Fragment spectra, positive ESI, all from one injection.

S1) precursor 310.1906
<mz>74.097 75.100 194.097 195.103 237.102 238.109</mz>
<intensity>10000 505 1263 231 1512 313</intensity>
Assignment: Tentative composition C19H24N3O+. (p = 0.89). Retention 7.6 min.
Peak assignments: 74.097 = C4H12N+; 194.097 = C14H12N+; 237.102 = C15H13N2O+ (C4H11N lost)

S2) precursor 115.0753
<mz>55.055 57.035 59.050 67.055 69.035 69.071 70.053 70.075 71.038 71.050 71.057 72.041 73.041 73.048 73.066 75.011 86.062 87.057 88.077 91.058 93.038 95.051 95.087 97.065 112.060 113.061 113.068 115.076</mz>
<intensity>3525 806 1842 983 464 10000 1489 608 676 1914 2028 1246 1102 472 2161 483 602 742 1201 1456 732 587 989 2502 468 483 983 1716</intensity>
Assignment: Likely formula C6H10O2 ([M+H]+, ion C6H11O2+). Class: Lactones. (p = 0.91). Retention 12.5 min.
Peak assignments: 55.055 = C4H7+ (C2H4O2 lost); 57.035 = C3H5O+ (C3H6O lost); 59.050 = C3H7O+ (C3H4O lost); 67.055 = C5H7+ (CH4O2 lost); 69.035 = C4H5O+ (C2H6O lost); 69.071 = C5H9+ (CH2O2 lost); 71.050 = C4H7O+ (C2H4O lost); 73.066 = C4H9O+ (C2H2O lost); 97.065 = C6H9O+ (H2O lost); 115.076 = C6H11O2+ (precursor)

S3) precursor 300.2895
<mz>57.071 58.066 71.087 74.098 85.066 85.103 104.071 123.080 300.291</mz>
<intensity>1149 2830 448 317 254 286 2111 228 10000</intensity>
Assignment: Ion formula C18H38NO2+; adduct and structure open. (p = 1.00). Retention 11.7 min.
Ranked candidates: laurcetium, CCCCCCCCCCCC[N+](C)(C)CC(=O)OCC as [M]+: 6%; carboxymethyl-dimethyl-tetradecylazanium, CCCCCCCCCCCCCC[N+](C)(C)CC(=O)O as [M+H]+: 4%; something else: 90%
Peak assignments: 57.071 = C4H9+; 58.066 = C3H8N+; 71.087 = C5H11+; 74.098 = C4H12N+; 85.066 = C5H9O+; 85.103 = C6H13+; 104.071 = C4H10NO2+; 123.080 = C8H11O+; 300.291 = C18H38NO2+ (precursor)

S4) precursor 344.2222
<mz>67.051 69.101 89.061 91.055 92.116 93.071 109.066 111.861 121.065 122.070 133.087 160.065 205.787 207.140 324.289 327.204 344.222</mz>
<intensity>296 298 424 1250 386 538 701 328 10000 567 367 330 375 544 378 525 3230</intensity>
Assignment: Ion formula C21H30NO3+; adduct and structure open. Class: Benzene and substituted derivatives. (p = 0.99). Retention 10.2 min.
Peak assignments: 91.055 = C7H7+; 93.071 = C7H9+; 109.066 = C7H9O+; 121.065 = C8H9O+; 207.140 = C13H19O2+; 344.222 = C21H30NO3+ (precursor)

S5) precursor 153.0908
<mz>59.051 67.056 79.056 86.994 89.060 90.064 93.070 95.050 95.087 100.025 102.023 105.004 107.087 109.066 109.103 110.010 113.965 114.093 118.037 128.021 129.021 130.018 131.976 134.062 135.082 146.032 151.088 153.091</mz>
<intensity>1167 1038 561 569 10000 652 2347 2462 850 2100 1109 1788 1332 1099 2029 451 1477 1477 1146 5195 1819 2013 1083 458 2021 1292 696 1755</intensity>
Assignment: Likely formula C9H12O2 ([M+H]+, ion C9H13O2+). (p = 0.95). Retention 3.5 min.
Peak assignments: 59.051 = C3H7O+ (C6H6O lost); 67.056 = C5H7+ (C4H6O2 lost); 79.056 = C6H7+ (C3H6O2 lost); 93.070 = C7H9+ (C2H4O2 lost); 95.050 = C6H7O+ (C3H6O lost); 95.087 = C7H11+ (C2H2O2 lost); 107.087 = C8H11+ (CH2O2 lost); 109.066 = C7H9O+ (C2H4O lost); 109.103 = C8H13+ (CO2 lost); 135.082 = C9H11O+ (H2O lost); 153.091 = C9H13O2+ (precursor)

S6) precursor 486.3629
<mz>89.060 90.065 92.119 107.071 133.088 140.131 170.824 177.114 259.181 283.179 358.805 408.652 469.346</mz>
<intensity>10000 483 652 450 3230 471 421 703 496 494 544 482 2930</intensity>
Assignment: Likely formula C23H48O9 ([M+NH4]+, ion C23H52NO9+). Class: Organooxygen compounds. (p = 0.94). Retention 11.3 min.
Ranked candidates for C23H48O9 [M+NH4]+: CCCCCCCOCCOCCOCCOCCOCCOCCOCCOCCO: 53%; CCC(C)CCCOCCOCCOCCOCCOCCOCCOCCOCCO: 3%; something else: 44%
Peak assignments: 89.060 = C4H9O2+; 107.071 = C4H11O3+; 133.088 = C6H13O3+; 177.114 = C8H17O4+

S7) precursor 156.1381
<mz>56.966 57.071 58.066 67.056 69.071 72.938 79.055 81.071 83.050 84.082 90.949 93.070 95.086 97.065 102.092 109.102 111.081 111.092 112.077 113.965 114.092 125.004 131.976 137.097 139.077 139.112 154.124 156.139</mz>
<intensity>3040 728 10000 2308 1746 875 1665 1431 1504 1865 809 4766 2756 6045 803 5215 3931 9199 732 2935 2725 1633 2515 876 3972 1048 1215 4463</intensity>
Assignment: Ion formula C9H18NO+; adduct and structure open. (p = 0.98). Retention 2.0 min.
Peak assignments: 57.071 = C4H9+ (C5H9NO lost); 67.056 = C5H7+ (C4H11NO lost); 69.071 = C5H9+ (C4H9NO lost); 79.055 = C6H7+ (C3H11NO lost); 81.071 = C6H9+ (C3H9NO lost); 83.050 = C5H7O+ (C4H11N lost); 93.070 = C7H9+ (C2H9NO lost); 95.086 = C7H11+ (C2H7NO lost); 97.065 = C6H9O+ (C3H9N lost); 109.102 = C8H13+ (CH5NO lost); 111.081 = C7H11O+ (C2H7N lost); 139.112 = C9H15O+ (NH3 lost); 156.139 = C9H18NO+ (precursor)

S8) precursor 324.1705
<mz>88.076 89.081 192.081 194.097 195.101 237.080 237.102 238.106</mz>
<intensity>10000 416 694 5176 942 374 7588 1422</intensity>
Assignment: Likely formula C19H21N3O2 ([M+H]+, ion C19H22N3O2+). (p = 0.82). Retention 7.6 min.
Peak assignments: 88.076 = C4H10NO+; 192.081 = C14H10N+; 194.097 = C14H12N+; 237.102 = C15H13N2O+ (C4H9NO lost)

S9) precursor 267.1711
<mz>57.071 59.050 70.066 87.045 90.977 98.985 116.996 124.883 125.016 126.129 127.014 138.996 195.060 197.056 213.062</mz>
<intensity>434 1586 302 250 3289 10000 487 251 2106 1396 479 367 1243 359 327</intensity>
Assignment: Likely formula C12H27O4P ([M+H]+, ion C12H28O4P+). Class: Organic phosphoric acids and derivatives. (p = 0.99). Retention 10.2 min.
Ranked candidates for C12H27O4P [M+H]+: Tributyl phosphate, CCCCOP(=O)(OCCCC)OCCCC: 24%; Triisobutyl phosphate, CC(C)COP(=O)(OCC(C)C)OCC(C)C: 9%; something else: 67%
Peak assignments: 57.071 = C4H9+; 59.050 = C3H7O+; 98.985 = H4O4P+

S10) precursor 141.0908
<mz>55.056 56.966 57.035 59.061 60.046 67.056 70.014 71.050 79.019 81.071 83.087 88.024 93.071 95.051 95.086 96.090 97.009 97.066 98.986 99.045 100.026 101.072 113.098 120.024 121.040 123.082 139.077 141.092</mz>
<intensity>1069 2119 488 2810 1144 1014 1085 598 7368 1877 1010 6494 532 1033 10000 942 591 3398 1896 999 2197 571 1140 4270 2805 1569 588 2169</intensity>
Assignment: Ion formula C8H13O2+; adduct and structure open. (p = 0.91). Retention 1.1 min.
Peak assignments: 55.056 = C4H7+ (C4H6O2 lost); 57.035 = C3H5O+ (C5H8O lost); 67.056 = C5H7+ (C3H6O2 lost); 71.050 = C4H7O+ (C4H6O lost); 79.019 = C5H3O+ (C3H10O lost); 81.071 = C6H9+ (C2H4O2 lost); 83.087 = C6H11+ (C2H2O2 lost); 93.071 = C7H9+ (CH4O2 lost); 95.051 = C6H7O+ (C2H6O lost); 95.086 = C7H11+ (CH2O2 lost); 97.066 = C6H9O+ (C2H4O lost); 99.045 = C5H7O2+ (C3H6 lost); 113.098 = C7H13O+ (CO lost); 141.092 = C8H13O2+ (precursor)

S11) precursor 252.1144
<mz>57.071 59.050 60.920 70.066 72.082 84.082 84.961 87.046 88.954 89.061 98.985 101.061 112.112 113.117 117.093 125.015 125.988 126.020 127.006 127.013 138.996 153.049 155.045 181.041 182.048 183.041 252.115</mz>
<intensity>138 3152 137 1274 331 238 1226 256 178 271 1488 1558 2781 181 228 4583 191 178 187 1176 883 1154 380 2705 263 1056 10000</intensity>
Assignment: Likely formula C14H18ClNO ([M+H]+, ion C14H19ClNO+). (p = 0.99). Retention 5.0 min.
Ranked candidates for C14H18ClNO [M+H]+: CCC(C(=O)c1ccc(Cl)cc1)N1CCCC1 (in silico): 12%; 1-(4-chlorophenyl)-2-methyl-2-pyrrolidin-1-ylpropan-1-one, CC(C)(C(=O)c1ccc(Cl)cc1)N1CCCC1: 5%; something else: 83%
Peak assignments: 59.050 = C3H7O+; 70.066 = C4H8N+; 72.082 = C4H10N+; 84.082 = C5H10N+; 112.112 = C7H14N+; 125.015 = C7H6Cl+; 138.996 = C7H4ClO+; 181.041 = C10H10ClO+ (C4H9N lost); 252.115 = C14H19ClNO+ (precursor)

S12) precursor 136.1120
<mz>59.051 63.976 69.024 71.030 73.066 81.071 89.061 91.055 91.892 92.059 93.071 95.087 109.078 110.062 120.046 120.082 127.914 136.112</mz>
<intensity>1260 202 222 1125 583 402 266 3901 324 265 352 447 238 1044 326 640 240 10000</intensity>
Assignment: Ion formula C9H14N+; adduct and structure open. Class: Benzene and substituted derivatives. (p = 1.00). Retention 4.5 min.
Peak assignments: 81.071 = C6H9+ (C3H5N lost); 91.055 = C7H7+ (C2H7N lost); 93.071 = C7H9+ (C2H5N lost); 95.087 = C7H11+ (C2H3N lost); 120.082 = C8H10N+ (CH4 lost); 136.112 = C9H14N+ (precursor)

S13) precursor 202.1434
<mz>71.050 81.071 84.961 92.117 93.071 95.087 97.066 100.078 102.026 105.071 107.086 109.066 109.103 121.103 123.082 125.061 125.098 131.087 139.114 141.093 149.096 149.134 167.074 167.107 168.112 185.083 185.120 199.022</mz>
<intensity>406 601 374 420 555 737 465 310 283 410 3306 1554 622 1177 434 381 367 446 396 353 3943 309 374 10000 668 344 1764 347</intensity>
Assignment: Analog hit: gamma-Decalactone | CCCCCCC1CCC(=O)O1 | [M+NH4]+ | delta +13.9793 | +O -H2. Likely C10H16O3, observed as [M+NH4]+. The formula is firmer than the structure. Retention 3.1 min.
Peak assignments: 71.050 = C4H7O+; 81.071 = C6H9+; 93.071 = C7H9+; 95.087 = C7H11+; 97.066 = C6H9O+; 107.086 = C8H11+ (C2H9NO3 lost); 109.066 = C7H9O+ (C3H11NO2 lost); 109.103 = C8H13+ (C2H7NO3 lost); 123.082 = C8H11O+ (C2H9NO2 lost); 125.061 = C7H9O2+ (C3H11NO lost); 125.098 = C8H13O+ (C2H7NO2 lost); 149.096 = C10H13O+ (2 H2O + NH3 lost); 167.107 = C10H15O2+ (H2O + NH3 lost)

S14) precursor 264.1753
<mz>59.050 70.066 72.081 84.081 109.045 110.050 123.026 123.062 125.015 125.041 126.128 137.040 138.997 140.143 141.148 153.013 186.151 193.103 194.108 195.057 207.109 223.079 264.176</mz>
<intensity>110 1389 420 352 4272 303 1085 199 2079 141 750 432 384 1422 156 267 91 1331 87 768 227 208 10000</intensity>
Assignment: Likely formula C16H22FNO ([M+H]+, ion C16H23FNO+). Class: Organooxygen compounds. (p = 0.96). Retention 6.1 min.
Ranked candidates for C16H22FNO [M+H]+: 1-(4-fluorophenyl)-2-pyrrolidin-1-ylhexan-1-one, CCCCC(C(=O)c1ccc(F)cc1)N1CCCC1: 45%; something else: 55%
Peak assignments: 70.066 = C4H8N+; 72.081 = C4H10N+; 84.081 = C5H10N+; 109.045 = C7H6F+; 123.026 = C7H4FO+; 123.062 = C8H8F+; 126.128 = C8H16N+; 140.143 = C9H18N+; 193.103 = C12H14FO+ (C4H9N lost); 264.176 = C16H23FNO+ (precursor)

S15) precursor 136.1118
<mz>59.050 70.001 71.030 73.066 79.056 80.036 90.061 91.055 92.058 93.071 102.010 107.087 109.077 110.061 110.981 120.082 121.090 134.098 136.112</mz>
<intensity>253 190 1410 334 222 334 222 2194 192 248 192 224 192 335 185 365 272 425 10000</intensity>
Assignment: Ion formula C9H14N+; adduct and structure open. (p = 0.99). Retention 7.1 min.
Peak assignments: 79.056 = C6H7+ (C3H7N lost); 91.055 = C7H7+ (C2H7N lost); 93.071 = C7H9+ (C2H5N lost); 107.087 = C8H11+ (CH3N lost); 120.082 = C8H10N+ (CH4 lost); 136.112 = C9H14N+ (precursor)

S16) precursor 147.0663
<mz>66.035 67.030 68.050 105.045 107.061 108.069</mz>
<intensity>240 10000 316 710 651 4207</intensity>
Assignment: Ion formula C7H7N4+; adduct and structure open. (p = 0.98). Retention 12.2 min.
Peak assignments: 67.030 = C3H3N2+ (C4H4N2 lost); 105.045 = C6H5N2+ (CH2N2 lost); 107.061 = C6H7N2+ (CN2 lost)

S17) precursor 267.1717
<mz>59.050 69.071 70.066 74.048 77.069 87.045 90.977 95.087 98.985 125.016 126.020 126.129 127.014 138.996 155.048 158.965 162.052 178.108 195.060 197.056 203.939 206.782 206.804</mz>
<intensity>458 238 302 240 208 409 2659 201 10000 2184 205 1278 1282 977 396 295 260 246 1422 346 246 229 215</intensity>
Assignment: Likely formula C12H27O4P ([M+H]+, ion C12H28O4P+). Class: Organic phosphoric acids and derivatives. (p = 0.98). Retention 9.5 min.
Ranked candidates for C12H27O4P [M+H]+: Tributyl phosphate, CCCCOP(=O)(OCCCC)OCCCC: 24%; Triisobutyl phosphate, CC(C)COP(=O)(OCC(C)C)OCC(C)C: 9%; something else: 67%
Peak assignments: 59.050 = C3H7O+; 98.985 = H4O4P+

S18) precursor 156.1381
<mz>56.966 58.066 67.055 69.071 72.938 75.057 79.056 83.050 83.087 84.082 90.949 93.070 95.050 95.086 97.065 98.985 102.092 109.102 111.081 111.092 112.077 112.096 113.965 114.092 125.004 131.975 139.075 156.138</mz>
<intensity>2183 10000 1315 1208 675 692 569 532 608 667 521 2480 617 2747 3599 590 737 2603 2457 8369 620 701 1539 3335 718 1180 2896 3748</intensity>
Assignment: Ion formula C9H18NO+; adduct and structure open. (p = 0.98). Retention 3.6 min.
Peak assignments: 67.055 = C5H7+ (C4H11NO lost); 69.071 = C5H9+ (C4H9NO lost); 79.056 = C6H7+ (C3H11NO lost); 83.050 = C5H7O+ (C4H11N lost); 83.087 = C6H11+ (C3H7NO lost); 93.070 = C7H9+ (C2H9NO lost); 95.086 = C7H11+ (C2H7NO lost); 97.065 = C6H9O+ (C3H9N lost); 109.102 = C8H13+ (CH5NO lost); 111.081 = C7H11O+ (C2H7N lost); 156.138 = C9H18NO+ (precursor)

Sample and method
Source given for the study: Law enforcement seizures, Powder
Extract: methanol
Material: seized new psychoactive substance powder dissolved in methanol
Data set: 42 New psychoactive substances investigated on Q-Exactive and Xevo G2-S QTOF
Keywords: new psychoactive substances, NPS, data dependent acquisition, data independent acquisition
